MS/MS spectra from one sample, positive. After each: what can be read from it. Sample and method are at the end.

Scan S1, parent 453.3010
453.299,100[C29H41O4+ (precursor)] 161.133,90[C12H17+] 175.148,70[C13H19+] 187.148,55[C14H19+] 185.133,51[C14H17+] 199.148,46[C15H19+] 435.288,45[C29H39O3+] 405.278,40[C28H37O2+] 417.278,37[C29H37O2+] 171.117,37[C13H15+] 387.268,36[C28H35O+] 251.179,30[C19H23+] 173.133,29[C13H17+] 159.117,27[C12H15+] 119.086,26[C9H11+] 145.101,26[C11H13+] 157.101,25[C12H13+] 183.117,22[C14H15+] 267.211,22[C20H27+] 399.268,22[C29H35O+] 201.164,21[C15H21+] 253.195,20[C19H25+] 143.086,20[C11H11+] 105.070,19[C8H9+] 115.039,17[C5H7O3+] 133.101,17[C10H13+] 147.116,17[C11H15+] 197.133,16[C15H17+] 211.148,16[C16H19+] 121.101,15[C9H13+] 107.086,15[C8H11+] 255.211,15[C19H27+] 227.179,14[C17H23+] 225.164,12[C17H21+] 131.085,12[C10H11+] 213.165,11[C16H21+]
Result: Ion formula probably C29H41O4+. It comes off at 6.4 min.

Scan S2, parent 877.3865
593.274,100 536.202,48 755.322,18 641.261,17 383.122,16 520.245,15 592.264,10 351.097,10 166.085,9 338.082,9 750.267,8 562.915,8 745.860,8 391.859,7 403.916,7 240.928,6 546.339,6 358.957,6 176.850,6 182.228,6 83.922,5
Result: Unknown. It comes off at 6.7 min.

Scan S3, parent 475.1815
207.029,100[C10H7O5+] 264.099,78[C14H16O5+•] 179.034,64[C9H7O4+] 193.049,39[C10H9O4+] 221.044,38[C11H9O5+] 208.037,24[C10H8O5+•] 296.126,24[C15H20O6+•] 163.039,21[C9H7O3+] 85.029,16[C4H5O2+] 190.026,16[C10H6O4+•] 162.031,14[C9H6O3+•] 205.050,14[C11H9O4+] 127.039,13[C6H7O3+] 161.024,11[C9H5O3+] 177.055,11[C10H9O3+] 282.109,11[C14H18O6+•] 225.039,10[C10H9O6+] 151.039,10[C8H7O3+] 223.061,9[C11H11O5+] 165.055,8[C9H9O3+] 222.052,8 57.071,8[C4H9+] 133.029,8[C8H5O2+] 236.104,7 194.058,7 69.034,7[C4H5O+] 191.034,7[C10H7O4+] 109.029,6[C6H5O2+] 189.018,6 180.042,6 235.096,6[C13H15O4+] 239.054,6[C11H11O6+] 135.044,6[C8H7O2+] 145.050,5[C6H9O4+] 97.029,5[C5H5O2+] 123.045,5[C7H7O2+]
Result: Ion formula probably C21H31O12+. It comes off at 6.5 min.

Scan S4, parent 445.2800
265.216,100[C17H29O2+] 191.143,72[C13H19O+] 149.096,56[C10H13O+] 205.159,36[C14H21O+] 209.153,34[C13H21O2+] 163.148,25[C12H19+] 173.132,24[C13H17+] 99.081,20[C6H11O+] 121.101,18[C9H13+] 149.132,17[C11H17+] 151.112,16[C10H15O+] 85.029,15[C4H5O2+] 133.101,13[C10H13+] 107.086,12[C8H11+] 95.086,11[C7H11+] 121.065,11[C8H9O+] 85.065,10 135.080,10[C9H11O+] 247.205,9[C17H27O+] 123.080,8[C8H11O+] 139.112,6[C9H15O+] 127.039,6[C6H7O3+] 81.071,6[C6H9+] 109.065,6[C7H9O+] 147.117,6[C11H15+] 131.086,5[C10H11+] 445.277,5[C23H41O8+ (precursor)] 145.050,5 163.112,5 97.029,5[C5H5O2+] 153.091,5[C9H13O2+] 93.070,4[C7H9+] 207.174,4[C14H23O+] 109.101,4[C8H13+] 137.096,4[C9H13O+] 237.148,4
Result: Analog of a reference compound (CC(=O)CCC1=C(C)C(OC2OC(CO)C(O)C(O)C2O)C(O)CC1(C)C); mass difference +56.0626, +C4H8. 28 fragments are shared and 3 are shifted. Ion C23H41O8+, neutral C23H40O8. The link is tentative. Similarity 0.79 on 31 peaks. It comes off at 6.5 min.

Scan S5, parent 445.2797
265.216,100[C17H29O2+] 191.143,67[C13H19O+] 149.096,49[C10H13O+] 205.159,37[C14H21O+] 209.154,36[C13H21O2+] 163.148,31[C12H19+] 173.133,23[C13H17+] 99.081,22[C6H11O+] 151.112,21[C10H15O+] 149.133,19[C11H17+] 121.101,17[C9H13+] 133.101,16[C10H13+] 85.029,15[C4H5O2+] 135.081,15[C9H11O+] 107.086,13[C8H11+] 85.065,13 95.086,12[C7H11+] 123.081,11[C8H11O+] 121.065,10[C8H9O+] 145.050,10 139.112,8[C9H15O+] 81.070,7[C6H9+] 147.117,7[C11H15+] 93.070,7[C7H9+] 119.086,6[C9H11+] 127.039,6[C6H7O3+] 97.028,6[C5H5O2+] 153.091,6[C9H13O2+] 247.207,5 83.087,5 165.126,4 131.086,4[C10H11+] 109.101,4[C8H13+] 110.080,4 135.117,4[C10H15+] 289.250,3
Result: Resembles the [M+H]+ spectrum of a known compound (CC(=O)CCC1=C(C)C(OC2OC(CO)C(O)C(O)C2O)C(O)CC1(C)C, m/z 389.2170); the precursor differs by +C4H8. (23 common, 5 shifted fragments) Ion C23H41O8+, neutral C23H40O8. Treat the relationship as a lead only. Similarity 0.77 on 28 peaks. It comes off at 7.0 min.

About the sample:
Sample origin: Gardenia jasminoides
Acquired on: Orbitrap Fusion
This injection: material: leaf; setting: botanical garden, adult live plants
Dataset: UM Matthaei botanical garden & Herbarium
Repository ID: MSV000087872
